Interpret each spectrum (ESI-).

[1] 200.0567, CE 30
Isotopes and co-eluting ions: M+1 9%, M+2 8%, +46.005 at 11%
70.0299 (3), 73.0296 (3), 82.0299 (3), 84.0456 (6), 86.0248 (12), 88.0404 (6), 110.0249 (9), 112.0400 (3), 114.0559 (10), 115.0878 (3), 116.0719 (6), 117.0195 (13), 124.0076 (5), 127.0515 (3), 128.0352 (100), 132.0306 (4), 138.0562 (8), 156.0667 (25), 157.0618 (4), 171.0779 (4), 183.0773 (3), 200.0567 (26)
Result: Composition C8H10NO5-; not identified further. (p = 1.00). Elutes at 56 s.
Peak formulas, by exact mass: m/z 200.0567 C8H10NO5- precursor | m/z 156.0667 C7H10NO3- (loss of CO2) | m/z 138.0562 C7H8NO2- (loss of CH2O3) | m/z 128.0352 C5H6NO3- (loss of C3H4O2) | m/z 117.0195 C4H5O4- (loss of C4H5NO) | m/z 116.0719 C5H10NO2- (loss of C3O3) | m/z 114.0559 C5H8NO2- (loss of C3H2O3) | m/z 110.0249 C5H4NO2- (loss of C3H6O3) | m/z 88.0404 C3H6NO2- | m/z 86.0248 C3H4NO2- | m/z 84.0456 C4H6NO-

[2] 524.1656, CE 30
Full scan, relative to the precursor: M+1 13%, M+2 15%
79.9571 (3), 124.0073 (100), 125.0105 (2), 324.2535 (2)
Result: Unassigned. Elutes at 58 s.

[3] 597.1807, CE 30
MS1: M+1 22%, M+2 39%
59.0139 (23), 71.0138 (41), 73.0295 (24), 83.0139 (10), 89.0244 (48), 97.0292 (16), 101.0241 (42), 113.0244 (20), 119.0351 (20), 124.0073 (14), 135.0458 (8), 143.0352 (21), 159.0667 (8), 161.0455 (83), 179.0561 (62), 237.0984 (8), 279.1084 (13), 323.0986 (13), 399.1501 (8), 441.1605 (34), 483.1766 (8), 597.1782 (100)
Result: Likely formula C21H38O17 ([M+Cl]-, ion C21H38ClO17-). Likely class: Organooxygen compounds. Another ion of the same compound would help confirm this. (p = 0.90). Elutes at 57 s.
Peak formulas, by exact mass: m/z 597.1782 C21H38ClO17- precursor | m/z 441.1605 C17H29O13- | m/z 399.1501 C15H27O12- | m/z 323.0986 C12H19O10- | m/z 279.1084 C11H19O8- | m/z 237.0984 C9H17O7- | m/z 179.0561 C6H11O6- | m/z 161.0455 C6H9O5- | m/z 159.0667 C7H11O4- | m/z 143.0352 C6H7O4- | m/z 135.0458 C8H7O2- | m/z 119.0351 C4H7O4- | m/z 113.0244 C5H5O3- | m/z 101.0241 C4H5O3- | m/z 97.0292 C5H5O2- | m/z 89.0244 C3H5O3- | m/z 83.0139 C4H3O2- | m/z 73.0295 C3H5O2- | m/z 71.0138 C3H3O2- | m/z 59.0139 C2H3O2-

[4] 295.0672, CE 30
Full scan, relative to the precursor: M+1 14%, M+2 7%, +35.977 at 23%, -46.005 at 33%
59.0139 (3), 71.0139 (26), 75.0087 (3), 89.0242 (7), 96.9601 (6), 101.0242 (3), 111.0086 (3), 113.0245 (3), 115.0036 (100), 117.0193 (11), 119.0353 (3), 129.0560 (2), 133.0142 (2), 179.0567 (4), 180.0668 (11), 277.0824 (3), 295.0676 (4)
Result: Composition C10H15O10-; not identified further. (p = 1.00). Elutes at 57 s.
Peak formulas, by exact mass: m/z 295.0676 C10H15O10- precursor | m/z 117.0193 C4H5O4- | m/z 115.0036 C4H3O4- | m/z 89.0242 C3H5O3- | m/z 71.0139 C3H3O2-

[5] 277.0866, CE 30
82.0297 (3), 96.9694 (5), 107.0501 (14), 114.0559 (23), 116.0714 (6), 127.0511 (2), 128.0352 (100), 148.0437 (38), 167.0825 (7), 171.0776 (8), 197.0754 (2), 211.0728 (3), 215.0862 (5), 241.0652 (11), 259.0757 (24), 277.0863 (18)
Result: [M-H]- of C10H18N2O5S. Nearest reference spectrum gamma-Glutamylmethionine, CSCCC(NC(=O)CCC(N)C(=O)O)C(=O)O; the fit is partial, so an isomer is as likely. Elutes at 58 s.
Peak formulas, by exact mass: m/z 277.0863 C10H17N2O5S- precursor | m/z 259.0757 C10H15N2O4S- (loss of H2O) | m/z 241.0652 C10H13N2O3S- (loss of 2 H2O) | m/z 215.0862 C9H15N2O2S- (loss of CH2O3) | m/z 211.0728 C9H11N2O4- (loss of CH6OS) | m/z 197.0754 C9H13N2OS- (loss of CH4O4) | m/z 167.0825 C8H11N2O2- | m/z 148.0437 C5H10NO2S- | m/z 128.0352 C5H6NO3- | m/z 82.0297 C4H4NO-

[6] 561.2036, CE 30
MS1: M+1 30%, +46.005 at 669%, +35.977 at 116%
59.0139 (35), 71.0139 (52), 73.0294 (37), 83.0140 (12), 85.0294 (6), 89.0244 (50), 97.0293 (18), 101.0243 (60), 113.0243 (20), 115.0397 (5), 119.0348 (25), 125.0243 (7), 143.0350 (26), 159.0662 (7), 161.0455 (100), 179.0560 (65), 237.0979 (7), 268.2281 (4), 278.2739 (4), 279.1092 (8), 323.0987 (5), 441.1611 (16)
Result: Likely formula C21H38O17 ([M-H]-, ion C21H37O17-). Likely class: Organooxygen compounds. (p = 0.97). Elutes at 57 s.
Peak formulas, by exact mass: m/z 441.1611 C17H29O13- | m/z 323.0987 C12H19O10- | m/z 279.1092 C11H19O8- | m/z 237.0979 C9H17O7- | m/z 179.0560 C6H11O6- | m/z 161.0455 C6H9O5- | m/z 159.0662 C7H11O4- | m/z 143.0350 C6H7O4- | m/z 125.0243 C6H5O3- | m/z 119.0348 C4H7O4- | m/z 115.0397 C5H7O3- | m/z 113.0243 C5H5O3- | m/z 101.0243 C4H5O3- | m/z 97.0293 C5H5O2- | m/z 89.0244 C3H5O3- | m/z 85.0294 C4H5O2- | m/z 83.0140 C4H3O2- | m/z 73.0294 C3H5O2- | m/z 71.0139 C3H3O2- | m/z 59.0139 C2H3O2-

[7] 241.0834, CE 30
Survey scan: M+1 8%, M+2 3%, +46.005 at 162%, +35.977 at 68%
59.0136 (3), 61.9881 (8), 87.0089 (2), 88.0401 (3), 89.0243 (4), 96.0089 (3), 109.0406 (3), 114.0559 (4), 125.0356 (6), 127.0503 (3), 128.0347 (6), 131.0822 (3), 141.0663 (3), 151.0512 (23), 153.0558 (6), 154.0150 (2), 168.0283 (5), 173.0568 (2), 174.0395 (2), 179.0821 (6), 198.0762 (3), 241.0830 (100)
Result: Composition C10H13N2O5-; not identified further. Likely class: Pyrimidine nucleosides. (p = 0.99). Elutes at 56 s.
Peak formulas, by exact mass: m/z 241.0830 C10H13N2O5- precursor | m/z 198.0762 C9H12NO4- (loss of HNCO) | m/z 179.0821 C9H11N2O2- (loss of CH2O3) | m/z 173.0568 C6H9N2O4- (loss of C4H4O) | m/z 154.0150 C6H4NO4- (loss of C4H9NO) | m/z 151.0512 C7H7N2O2- (loss of C3H6O3) | m/z 141.0663 C6H9N2O2- | m/z 128.0347 C5H6NO3- | m/z 127.0503 C5H7N2O2- | m/z 125.0356 C5H5N2O2- | m/z 114.0559 C5H8NO2- | m/z 109.0406 C5H5N2O- | m/z 96.0089 C4H2NO2- | m/z 89.0243 C3H5O3- | m/z 88.0401 C3H6NO2- | m/z 87.0089 C3H3O3- | m/z 59.0136 C2H3O2-

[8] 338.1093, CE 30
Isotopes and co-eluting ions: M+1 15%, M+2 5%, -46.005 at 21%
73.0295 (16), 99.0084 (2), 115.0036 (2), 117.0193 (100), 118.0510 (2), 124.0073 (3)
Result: Tentative composition C12H20NO10-. (p = 0.58). Elutes at 55 s.
Peak formulas, by exact mass: m/z 117.0193 C4H5O4- | m/z 73.0295 C3H5O2-

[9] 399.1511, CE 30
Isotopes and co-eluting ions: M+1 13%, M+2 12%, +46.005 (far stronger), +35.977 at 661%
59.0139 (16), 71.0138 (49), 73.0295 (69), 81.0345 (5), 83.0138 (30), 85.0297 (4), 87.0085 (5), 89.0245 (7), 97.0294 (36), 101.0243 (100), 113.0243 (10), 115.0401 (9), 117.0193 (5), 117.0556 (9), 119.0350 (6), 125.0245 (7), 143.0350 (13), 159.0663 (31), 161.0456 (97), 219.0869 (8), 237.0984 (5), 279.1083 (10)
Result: Likely formula C15H28O12 ([M-H]-, ion C15H27O12-). (p = 0.98). Elutes at 56 s.
Structure candidates for C15H28O12 [M-H]-, most likely first: CC(O)COC1C(O)C(CO)OC(OC2C(CO)OC(O)C(O)C2O)C1O (18%) | CC(O)COCC1OC(OC2C(CO)OC(O)C(O)C2O)C(O)C(O)C1O (in silico) (4%) | OCCCOCC1OC(OC2C(CO)OC(O)C(O)C2O)C(O)C(O)C1O (4%) | CC(O)COC1C(OC2C(CO)OC(O)C(O)C2O)OC(CO)C(O)C1O (3%) | none of these (71%)
Peak formulas, by exact mass: m/z 279.1083 C11H19O8- | m/z 237.0984 C9H17O7- | m/z 219.0869 C9H15O6- | m/z 161.0456 C6H9O5- | m/z 159.0663 C7H11O4- | m/z 143.0350 C6H7O4- | m/z 125.0245 C6H5O3- | m/z 119.0350 C4H7O4- | m/z 117.0556 C5H9O3- | m/z 117.0193 C4H5O4- | m/z 115.0401 C5H7O3- | m/z 113.0243 C5H5O3- | m/z 101.0243 C4H5O3- | m/z 97.0294 C5H5O2- | m/z 89.0245 C3H5O3- | m/z 87.0085 C3H3O3- | m/z 85.0297 C4H5O2- | m/z 83.0138 C4H3O2- | m/z 81.0345 C5H5O- | m/z 73.0295 C3H5O2- | m/z 71.0138 C3H3O2- | m/z 59.0139 C2H3O2-

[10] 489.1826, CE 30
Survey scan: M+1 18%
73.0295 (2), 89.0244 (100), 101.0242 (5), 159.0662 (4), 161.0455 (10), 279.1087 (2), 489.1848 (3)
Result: Tentative composition C18H33O15-. (p = 0.88). Elutes at 55 s.
Peak formulas, by exact mass: m/z 489.1848 C18H33O15- precursor | m/z 161.0455 C6H9O5- | m/z 101.0242 C4H5O3- | m/z 89.0244 C3H5O3-

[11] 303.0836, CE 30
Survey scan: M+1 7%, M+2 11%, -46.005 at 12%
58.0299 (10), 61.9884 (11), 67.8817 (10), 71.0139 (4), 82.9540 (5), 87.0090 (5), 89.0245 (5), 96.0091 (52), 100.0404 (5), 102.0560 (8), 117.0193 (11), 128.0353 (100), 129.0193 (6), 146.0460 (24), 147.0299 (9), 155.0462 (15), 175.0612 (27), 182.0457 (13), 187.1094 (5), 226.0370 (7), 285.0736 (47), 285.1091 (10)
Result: Composition C11H15N2O8-; not identified further. (p = 0.99). Elutes at 55 s.
Peak formulas, by exact mass: m/z 187.1094 C8H15N2O3- | m/z 182.0457 C8H8NO4- | m/z 175.0612 C7H11O5- | m/z 155.0462 C6H7N2O3- | m/z 147.0299 C5H7O5- | m/z 146.0460 C5H8NO4- | m/z 129.0193 C5H5O4- | m/z 128.0353 C5H6NO3- | m/z 117.0193 C4H5O4- | m/z 102.0560 C4H8NO2- | m/z 100.0404 C4H6NO2- | m/z 96.0091 C4H2NO2- | m/z 89.0245 C3H5O3- | m/z 87.0090 C3H3O3- | m/z 71.0139 C3H3O2- | m/z 58.0299 C2H4NO-

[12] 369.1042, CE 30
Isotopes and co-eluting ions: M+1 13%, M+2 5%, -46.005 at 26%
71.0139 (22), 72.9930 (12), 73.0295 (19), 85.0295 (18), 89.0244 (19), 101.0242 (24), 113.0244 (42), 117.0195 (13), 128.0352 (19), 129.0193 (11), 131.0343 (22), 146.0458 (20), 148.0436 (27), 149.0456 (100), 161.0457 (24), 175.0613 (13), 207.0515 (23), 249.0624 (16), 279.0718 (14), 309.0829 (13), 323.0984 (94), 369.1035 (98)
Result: Composition C13H21O12-; not identified further. (p = 0.99). Elutes at 57 s.
Peak formulas, by exact mass: m/z 369.1035 C13H21O12- precursor | m/z 323.0984 C12H19O10- (loss of CH2O2) | m/z 309.0829 C11H17O10- (loss of C2H4O2) | m/z 279.0718 C10H15O9- (loss of C3H6O3) | m/z 207.0515 C7H11O7- | m/z 175.0613 C7H11O5- | m/z 161.0457 C6H9O5- | m/z 149.0456 C5H9O5- | m/z 131.0343 C5H7O4- | m/z 129.0193 C5H5O4- | m/z 117.0195 C4H5O4- | m/z 113.0244 C5H5O3- | m/z 101.0242 C4H5O3- | m/z 89.0244 C3H5O3- | m/z 85.0295 C4H5O2- | m/z 73.0295 C3H5O2- | m/z 72.9930 C2HO3- | m/z 71.0139 C3H3O2-

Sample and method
MS platform: Thermo Scientific Q Exactive Plus
